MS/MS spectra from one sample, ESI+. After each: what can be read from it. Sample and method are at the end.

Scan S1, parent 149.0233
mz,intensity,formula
93.070,3,
105.033,16,C7H5O+ (loss of CO2)
121.029,20,C7H5O2+ (loss of CO)
123.964,4,
149.023,100,precursor
What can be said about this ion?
Ion formula C8H5O3+; adduct and structure open. It comes off at 630 s.

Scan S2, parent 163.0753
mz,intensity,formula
72.937,16,
90.948,7,
105.033,100,C7H5O+ (loss of C3H6O)
113.964,45,
131.974,24,
163.075,24,precursor
What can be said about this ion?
Ion formula C10H11O2+; adduct and structure open. It comes off at 635 s.
Candidates, with the chance of each: Benzoylacetone, CC(=O)CC(=O)c1ccccc1 as [M+H]+ (0.30); Allyl benzoate, C=CCOC(=O)c1ccccc1 as [M+H]+ (0.06); 2-hydroxypropyl benzoate, CC(O)COC(=O)c1ccccc1 as [M+H-H2O]+ (0.05); 3-hydroxypropyl benzoate, O=C(OCCCO)c1ccccc1 as [M+H-H2O]+ (0.03); none of these (0.56)

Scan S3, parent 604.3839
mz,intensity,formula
81.960,4,
87.044,39,C4H7O2+
121.064,8,C8H9O+
163.075,20,C10H11O2+
177.127,100,C12H17O+
207.101,62,C12H15O3+
263.164,58,C16H23O3+
336.311,5,
481.263,5,
Identity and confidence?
[M+NH4]+ of C34H50O8: Cc1cc(CCC(=O)OCCOCCOCCOC(=O)CCc2cc(C)c(O)c(C(C)(C)C)c2)cc(C(C)(C)C)c1O, or an isomer much like it. Likely class: Benzene and substituted derivatives. It comes off at 637 s.
Candidates for C34H50O8 [M+NH4]+, with the chance of each: Cc1cc(CCC(=O)OCCOCCOCCOC(=O)CCc2cc(C)c(O)c(C(C)(C)C)c2)cc(C(C)(C)C)c1O (0.42); none of these (0.58)

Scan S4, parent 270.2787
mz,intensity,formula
57.070,24,C4H9+
69.952,2,
71.086,25,C5H11+
86.909,2,
158.154,42,C9H20NO+
182.093,3,
211.207,3,
270.279,100,precursor
Identity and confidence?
Ion C17H36NO+, likely [M+H]+ of C17H35NO; structure open. It comes off at 647 s.
Candidates for C17H35NO [M+H]+, with the chance of each: N,N-bis(2-ethylhexyl)formamide, CCCCC(CC)CN(C=O)CC(CC)CCCC (0.15); N,N-dioctylformamide, CCCCCCCCN(C=O)CCCCCCCC (0.06); N-octylnonanamide, CCCCCCCCNC(=O)CCCCCCCC (0.04); none of these (0.75)

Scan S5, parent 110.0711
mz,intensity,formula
68.050,1,C4H6N+ (loss of CH2N2)
69.045,13,C3H5N2+ (loss of C2H3N)
70.065,1,C4H8N+ (loss of CN2)
79.926,1,
83.061,4,C4H7N2+ (loss of HCN)
83.108,1,
93.045,4,C5H5N2+ (loss of NH3)
96.049,1,
110.071,100,precursor
Annotation?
Ion formula C5H8N3+; adduct and structure open. It comes off at 822 s.

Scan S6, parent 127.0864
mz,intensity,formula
59.061,79,C2H7N2+ (loss of C4H4O)
60.045,4,C2H6NO+ (loss of C4H5N)
68.050,17,C4H6N+ (loss of C2H5NO)
69.034,26,C4H5O+ (loss of C2H6N2)
69.070,4,C5H9+ (loss of CH2N2O)
76.935,3,
83.060,7,C4H7N2+ (loss of C2H4O)
83.086,3,
84.045,4,C4H6NO+ (loss of C2H5N)
84.081,6,C5H10N+ (loss of HNCO)
85.040,5,C3H5N2O+ (loss of C3H6)
85.076,31,C4H9N2+ (loss of C2H2O)
86.060,14,C4H8NO+ (loss of C2H3N)
86.097,16,
109.076,5,C6H9N2+ (loss of H2O)
110.989,3,
127.087,100,precursor
What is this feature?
Ion formula C6H11N2O+; adduct and structure open. It comes off at 825 s.

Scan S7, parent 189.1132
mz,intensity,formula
79.966,3,
79.970,3,
80.948,14,
87.977,4,
104.008,4,
106.904,5,
147.091,3,C9H11N2+ (loss of CH2N2)
148.087,16,C8H10N3+ (loss of C2H3N)
172.086,22,C10H10N3+ (loss of NH3)
189.114,100,precursor
What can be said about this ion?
Ion formula C10H13N4+; adduct and structure open. It comes off at 825 s.

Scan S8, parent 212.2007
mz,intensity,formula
55.055,18,C4H7+
57.070,3,C4H9+
60.045,52,C2H6NO+
69.070,22,C5H9+
83.086,47,C6H11+
91.054,39,C7H7+
97.101,47,C7H13+
111.117,6,C8H15+
111.964,3,
114.127,4,C7H16N+ (loss of C6H10O)
123.883,4,
145.042,8,
153.126,4,
153.164,7,C11H21+ (loss of C2H5NO)
166.123,3,
170.190,66,C11H24N+ (loss of C2H2O)
181.101,6,
195.130,7,
212.201,100,precursor
What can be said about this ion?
Ion formula C13H26NO+; adduct and structure open. It comes off at 826 s.

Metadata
Mass spectrometer: Q Exactive
Study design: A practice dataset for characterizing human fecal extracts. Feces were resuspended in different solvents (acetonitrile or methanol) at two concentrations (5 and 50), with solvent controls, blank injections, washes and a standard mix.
Sample metadata: run type: blank
Data set: Fecal characterization test dataset
